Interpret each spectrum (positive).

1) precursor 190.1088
80.0498 [11.5] C5H6N+ / 85.0399 [7.8] / 107.0604 [6.8] C6H7N2+ loss of C3H5N3 / 108.0556 [12.9] C5H6N3+ loss of C4H6N2 / 124.0870 [11.3] C6H10N3+ loss of C3H2N2 / 148.0868 [7.4] C8H10N3+ loss of CH2N2 / 149.0821 [100.0] C7H9N4+ loss of C2H3N / 150.0901 [6.4] / 173.0821 [13.2] C9H9N4+ loss of NH3 / 190.1089 [22.9] precursor
-> Composition C9H12N5+; not identified further. (p = 0.99). Eluted at 782 s.

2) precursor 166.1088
124.0871 [29.7] C6H10N3+ loss of CH2N2 / 125.0823 [100.0] C5H9N4+ loss of C2H3N / 149.0820 [17.8] C7H9N4+ loss of NH3 / 166.1091 [29.8] precursor
-> Composition C7H12N5+; not identified further. (p = 1.00). Eluted at 782 s.

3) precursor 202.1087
79.0292 [11.7] C4H3N2+ / 86.9905 [5.8] / 93.0448 [6.2] C5H5N2+ / 120.0559 [16.6] C6H6N3+ loss of C4H6N2 / 129.1022 [17.6] / 129.1468 [11.8] / 161.0825 [100.0] C8H9N4+ loss of C2H3N / 179.0927 [20.7] / 184.2070 [10.9] / 202.1093 [65.3] precursor
-> Best ion formula, uncertain: C10H12N5+. (p = 0.87). Eluted at 785 s.

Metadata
Source given for the study: environmental samples
MS platform: Q Exactive
This injection: material: reef water dissolved organic matter; setting: coral reef
Study: Moorea2021 Diel PearlJam Recharge
MassIVE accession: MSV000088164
